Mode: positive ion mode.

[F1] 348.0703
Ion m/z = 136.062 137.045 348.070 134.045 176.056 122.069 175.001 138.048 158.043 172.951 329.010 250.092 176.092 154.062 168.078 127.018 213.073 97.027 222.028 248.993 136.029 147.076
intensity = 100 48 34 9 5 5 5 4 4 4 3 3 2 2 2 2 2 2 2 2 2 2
assignment = [C5H6N5+] - [precursor] [C4H8NO4+] - - - - - - - - - - - - - - - - - -
Annotation: [M+H]+ of C10H14N5O7P: adenosine 5'-monophosphate, Nc1ncnc2c1ncn2C1OC(COP(=O)(O)O)C(O)C1O, or an isomer much like it. (p = 0.93). Elutes at 0.5 min.
Possible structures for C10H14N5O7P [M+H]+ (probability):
- adenosine 5'-monophosphate, Nc1ncnc2c1ncn2C1OC(COP(=O)(O)O)C(O)C1O: 0.48
- 3'-AMP, Nc1ncnc2c1ncn2C1OC(CO)C(OP(=O)(O)O)C1O: 0.14
- 2'-Adenylic acid, Nc1ncnc2c1ncn2C1OC(CO)C(O)C1OP(=O)(O)O: 0.12
- 7-(5-O-phosphono-ribofuranosyl)-7H-purin-2-amine, N=c1nc2ncn(C3OC(COP(=O)(O)O)C(O)C3O)c2c[nH]1: 0.06
- Alpha-adenosine monophosphate, Nc1ncnc2ncn(C3OC(COP(=O)(O)O)C(O)C3O)c12: 0.04
- something else: 0.16

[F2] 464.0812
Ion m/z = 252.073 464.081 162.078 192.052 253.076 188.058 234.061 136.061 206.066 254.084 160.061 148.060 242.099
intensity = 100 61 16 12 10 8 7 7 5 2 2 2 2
assignment = - [precursor] [C7H8N5+] [C7H6N5O2+] - - - [C4H10NO4+] - - - - -
Annotation: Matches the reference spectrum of 2-[[9-[(2S,3S,4R,5R)-3,4-dihydroxy-5-(phosphonooxymethyl)oxolan-2-yl]purin-6-yl]amino]butanedioic acid. Formula C14H18N5O11P, ion [M+H]+, structure OC(=O)CC(Nc1ncnc2c1ncn2C1OC(COP(=O)(O)O)C(O)C1O)C(=O)O. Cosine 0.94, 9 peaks. Elutes at 1.5 min.

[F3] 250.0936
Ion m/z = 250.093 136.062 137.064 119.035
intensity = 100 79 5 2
assignment = [precursor] [C5H6N5+] - -
Annotation: Composition C10H12N5O3+; not identified further. (p = 1.00). Elutes at 1.7 min.
Possible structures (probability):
- Adenosine, Nc1ncnc2c1ncn2C1OC(CO)C(O)C1O as [M+H-H2O]+: 0.30
- Nc1ncnc2c1ncn2C1OC(CO)=CC1O as [M+H]+: 0.07
- 5-(6-aminopurin-9-yl)-3-hydroxyoxolane-2-carbaldehyde, Nc1ncnc2c1ncn2C1CC(O)C(C=O)O1 as [M+H]+: 0.05
- something else: 0.58

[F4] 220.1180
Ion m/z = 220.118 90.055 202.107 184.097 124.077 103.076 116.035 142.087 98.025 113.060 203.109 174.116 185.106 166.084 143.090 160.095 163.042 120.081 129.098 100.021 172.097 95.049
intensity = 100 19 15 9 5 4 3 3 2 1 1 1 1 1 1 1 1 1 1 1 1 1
assignment = [precursor] [C3H8NO2+] [C9H16NO4+ loss of H2O] [C9H14NO3+ loss of 2 H2O] [C7H10NO+ loss of C2H8O4] [C5H11O2+] [C4H6NO3+] [C7H12NO2+ loss of C2H6O3] [C4H4NO2+] [C6H9O2+] - - - - - - - - - - - [C6H7O+]
Annotation: pantothenic acid, C9H17NO5, [M+H]+, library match (level 2). SMILES CC(C)(CO)C(O)C(=O)NCCC(=O)O. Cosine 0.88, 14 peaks. Elutes at 1.7 min.

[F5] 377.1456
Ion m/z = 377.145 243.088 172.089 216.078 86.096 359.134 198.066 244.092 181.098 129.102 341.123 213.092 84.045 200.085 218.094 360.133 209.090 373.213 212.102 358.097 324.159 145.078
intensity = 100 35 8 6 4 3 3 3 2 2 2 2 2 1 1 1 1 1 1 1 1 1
assignment = [precursor] [C12H11N4O2+] [C12H12O+•] [C11H10N3O2+] [C5H12N+] [C17H19N4O5+ loss of H2O] [C11H8N3O+] - [C9H13N2O2+] [C6H13N2O+] [C17H17N4O4+ loss of 2 H2O] [C14H13O2+] [C4H6NO+] - - - - - - - - -
Annotation: [M+H]+ of C17H20N4O6: Riboflavin, Cc1cc2nc3c(=O)[nH]c(=O)nc-3n(CC(O)C(O)C(O)CO)c2cc1C, or an isomer much like it. Likely class: Pteridines and derivatives. (p = 0.91). Elutes at 2.0 min.
Possible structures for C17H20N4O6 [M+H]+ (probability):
- Riboflavin, Cc1cc2nc3c(=O)[nH]c(=O)nc-3n(CC(O)C(O)C(O)CO)c2cc1C: 0.45
- something else: 0.55

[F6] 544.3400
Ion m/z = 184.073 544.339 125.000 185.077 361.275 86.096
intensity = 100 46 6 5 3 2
assignment = [C5H15NO4P+] [precursor] [C2H6O4P+] - - -
Annotation: Ion C28H51NO7P+, likely [M+H]+ of C28H50NO7P; structure open. Likely class: Glycerophospholipids. (p = 0.97). Elutes at 4.0 min.

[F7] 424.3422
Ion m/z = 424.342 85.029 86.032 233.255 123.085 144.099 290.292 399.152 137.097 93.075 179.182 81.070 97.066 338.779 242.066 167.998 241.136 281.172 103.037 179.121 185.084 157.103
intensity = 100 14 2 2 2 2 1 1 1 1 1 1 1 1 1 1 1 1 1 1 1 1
assignment = [precursor] [C4H5O2+] - - - - - - - - - [C6H9+] [C6H9O+] - - - - - - - - -
Annotation: Composition C25H46NO4+; not identified further. (p = 0.93). Elutes at 4.5 min.

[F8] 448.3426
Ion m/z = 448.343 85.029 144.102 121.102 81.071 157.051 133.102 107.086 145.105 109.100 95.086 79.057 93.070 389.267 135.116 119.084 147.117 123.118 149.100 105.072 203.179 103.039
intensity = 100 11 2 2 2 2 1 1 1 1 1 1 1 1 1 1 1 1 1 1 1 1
assignment = [precursor] [C4H5O2+] [C7H14NO2+] [C9H13+] [C6H9+] [C7H9O4+] - [C8H11+] - - [C7H11+] - [C7H9+] - [C10H15+] - [C11H15+] [C9H15+] - - [C15H23+] [C4H7O3+]
Annotation: Fragments are those of a acylcarnitine. Mass fits CAR 20:4, C27H45NO4, as [M+H]+. Elutes at 4.5 min.

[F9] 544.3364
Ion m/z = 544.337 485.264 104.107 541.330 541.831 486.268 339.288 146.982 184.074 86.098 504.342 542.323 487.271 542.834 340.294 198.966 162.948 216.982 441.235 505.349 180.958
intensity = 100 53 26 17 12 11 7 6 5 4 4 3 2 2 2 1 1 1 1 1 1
assignment = [precursor] [C23H43NaO7P+ loss of C3H9N] [C5H14NO+] - - - [C19H40NaO3+] [C2H5NaO4P+] - - - - - - - - - - - - -
Annotation: Ion C26H52NNaO7P+, likely [M+Na]+ of C26H52NO7P; structure open. (p = 0.97). Elutes at 4.6 min.

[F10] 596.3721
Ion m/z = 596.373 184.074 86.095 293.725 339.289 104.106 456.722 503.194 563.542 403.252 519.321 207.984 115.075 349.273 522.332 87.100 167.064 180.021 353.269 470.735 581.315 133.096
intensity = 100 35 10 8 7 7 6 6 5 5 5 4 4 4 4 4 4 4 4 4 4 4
assignment = [precursor] [C5H15NO4P+] - - [C21H39O3+] [C5H14NO+] - - - - - - [C6H11O2+] [C22H37O3+] - - - - [C21H37O4+] - - -
Annotation: Lipid: LPC 24:6 (C32H54NO7P, [M+H]+). Elutes at 4.7 min.

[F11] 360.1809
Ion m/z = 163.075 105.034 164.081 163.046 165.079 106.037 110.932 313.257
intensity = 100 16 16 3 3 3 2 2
assignment = [C10H11O2+] [C7H5O+] - - - - - -
Annotation: Composition C20H26NO5+; not identified further. This ion alone may not settle the call. (p = 0.96). Elutes at 4.8 min.

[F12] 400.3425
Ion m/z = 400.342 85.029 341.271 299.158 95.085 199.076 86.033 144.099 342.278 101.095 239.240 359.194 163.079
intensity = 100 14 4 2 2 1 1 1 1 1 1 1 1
assignment = [precursor] [C4H5O2+] [C20H37O4+ loss of C3H9N] - [C7H11+] - - - - - - - -
Annotation: Composition C23H46NO4+; not identified further. (p = 1.00). Elutes at 4.8 min.

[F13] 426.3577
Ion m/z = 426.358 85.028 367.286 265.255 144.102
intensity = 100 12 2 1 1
assignment = [precursor] [C4H5O2+] [C22H39O4+ loss of C3H9N] - [C7H14NO2+]
Annotation: Composition C25H48NO4+; not identified further. (p = 1.00). Elutes at 5.1 min.

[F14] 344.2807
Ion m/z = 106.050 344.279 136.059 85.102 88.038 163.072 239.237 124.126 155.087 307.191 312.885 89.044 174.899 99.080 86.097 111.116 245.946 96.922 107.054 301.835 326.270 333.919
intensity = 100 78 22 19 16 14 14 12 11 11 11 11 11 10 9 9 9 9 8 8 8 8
assignment = [C3H8NO3+] [precursor] - [C6H13+] - - [C16H31O+] - [C12H11+] - - - - [C6H11O+] [C5H12N+] - - - - - [C19H36NO3+ loss of H2O] -
Annotation: Composition C19H38NO4+; not identified further. (p = 0.96). Elutes at 5.4 min.

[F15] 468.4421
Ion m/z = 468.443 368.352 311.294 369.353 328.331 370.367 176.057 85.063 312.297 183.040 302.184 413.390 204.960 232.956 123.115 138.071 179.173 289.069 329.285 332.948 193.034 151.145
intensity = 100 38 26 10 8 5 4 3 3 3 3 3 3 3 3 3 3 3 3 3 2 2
assignment = [precursor] [C23H46NO2+] [C20H39O2+] - - [C23H48NO2+ loss of C6H10O] - - - - - - - - - - - - - - - -
Annotation: Composition C29H58NO3+; not identified further. (p = 0.92). Elutes at 6.6 min.
Possible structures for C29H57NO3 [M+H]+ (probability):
- CCCCCCCCCCCCCCCCCC(=O)OCCN1C(C)(C)CC(O)CC1(C)C: 0.14
- CCCCCCCCCCCCCCCCCCOC(=O)CN1C(C)(C)CC(O)CC1(C)C: 0.03
- something else: 0.83

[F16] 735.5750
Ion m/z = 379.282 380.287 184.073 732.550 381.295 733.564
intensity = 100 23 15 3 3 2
assignment = [C21H40NaO4+] - [C9H12O4+•] - - -
Annotation: Composition C42H80NaO8+; not identified further. Likely class: Glycerolipids. (p = 0.95). Elutes at 7.1 min.

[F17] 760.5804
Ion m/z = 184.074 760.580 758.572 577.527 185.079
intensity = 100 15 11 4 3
assignment = [C5H15NO4P+] [precursor] - - -
Annotation: Ion C42H83NO8P+, likely [M+H]+ of C42H82NO8P; structure open. (p = 0.94). Elutes at 7.5 min.

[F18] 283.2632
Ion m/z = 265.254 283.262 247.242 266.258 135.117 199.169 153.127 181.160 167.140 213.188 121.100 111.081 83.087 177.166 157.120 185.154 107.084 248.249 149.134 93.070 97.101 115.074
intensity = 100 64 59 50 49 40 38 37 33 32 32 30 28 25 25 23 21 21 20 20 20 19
assignment = [C18H33O+ loss of H2O] [precursor] [C18H31+ loss of 2 H2O] - [C10H15+] [C12H23O2+ loss of C6H12] [C10H17O+] [C12H21O+] - - - [C7H11O+] - - - [C11H21O2+ loss of C7H14] - - [C11H17+] [C7H9+] [C7H13+] -
Annotation: Composition C18H35O2+; not identified further. (p = 1.00). Elutes at 8.0 min.

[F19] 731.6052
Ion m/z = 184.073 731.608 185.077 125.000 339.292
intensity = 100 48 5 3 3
assignment = [C5H15NO4P+] [precursor] - - -
Annotation: Composition C41H84N2O6P+; not identified further. (p = 1.00). Elutes at 9.2 min.

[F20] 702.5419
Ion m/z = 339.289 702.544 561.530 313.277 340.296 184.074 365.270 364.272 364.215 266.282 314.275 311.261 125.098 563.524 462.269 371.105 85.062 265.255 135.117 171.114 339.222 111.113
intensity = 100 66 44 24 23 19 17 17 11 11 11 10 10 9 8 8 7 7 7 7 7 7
assignment = [C21H39O3+] [precursor] - [C22H35N+•] - [C5H15NO4P+] [C22H37O4+] - - - - [C22H33N+•] - - - - - - [C10H15+] - - -
Annotation: Composition C39H77NO7P+; not identified further. Likely class: Glycerophospholipids. (p = 0.99). Elutes at 9.9 min.

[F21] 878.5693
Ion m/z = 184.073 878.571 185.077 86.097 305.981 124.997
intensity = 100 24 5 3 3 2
assignment = [C5H15NO4P+] [precursor] - - - -
Annotation: [M+H]+ of PC 44:12, C52H80NO8P (rule-based lipid annotation). Elutes at 10.0 min.

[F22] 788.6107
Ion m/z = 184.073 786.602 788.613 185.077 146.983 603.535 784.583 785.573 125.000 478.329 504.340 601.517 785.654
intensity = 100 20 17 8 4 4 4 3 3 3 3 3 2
assignment = [C5H15NO4P+] - [precursor] - - [C39H71O4+] - - - - - - -
Annotation: Ion C44H87NO8P+, likely [M+H]+ of C44H86NO8P; structure open. (p = 0.94). Elutes at 10.5 min.

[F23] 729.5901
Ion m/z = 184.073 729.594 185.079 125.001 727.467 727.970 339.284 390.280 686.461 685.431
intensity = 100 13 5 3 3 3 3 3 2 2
assignment = [C5H15NO4P+] [precursor] - - - - - - - -
Annotation: [M+H]+ of SM 36:2;O2, C41H81N2O6P (rule-based lipid annotation). Elutes at 11.3 min.

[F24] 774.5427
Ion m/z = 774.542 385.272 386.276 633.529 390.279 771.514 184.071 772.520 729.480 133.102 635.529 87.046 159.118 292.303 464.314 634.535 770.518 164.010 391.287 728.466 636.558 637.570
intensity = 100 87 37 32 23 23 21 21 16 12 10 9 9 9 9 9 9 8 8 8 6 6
assignment = [precursor] - - [C39H72NO3P+•] - - - - - [C10H13+] - - [C12H15+] - [C23H47NO6P+] - - - [C24H39O4+] - - -
Annotation: Composition C45H77NO7P+; not identified further. (p = 0.97). Elutes at 11.6 min.

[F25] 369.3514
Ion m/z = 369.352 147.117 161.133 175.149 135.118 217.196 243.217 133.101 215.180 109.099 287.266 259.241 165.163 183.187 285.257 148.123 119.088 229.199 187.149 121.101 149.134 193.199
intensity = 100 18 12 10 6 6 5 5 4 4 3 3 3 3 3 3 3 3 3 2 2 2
assignment = [precursor] [C11H15+] [C12H17+] [C13H19+] [C10H15+] [C16H25+] - [C10H13+] [C16H23+] - - [C19H31+] - - [C21H33+ loss of C6H12] - - - [C14H19+] [C9H13+] - -
Annotation: Composition C27H45+; not identified further. (p = 1.00). Elutes at 11.6 min.

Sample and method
Organism: Mus musculus
Mass spectrometer: maXis
Data set: CalTech murine model autism study
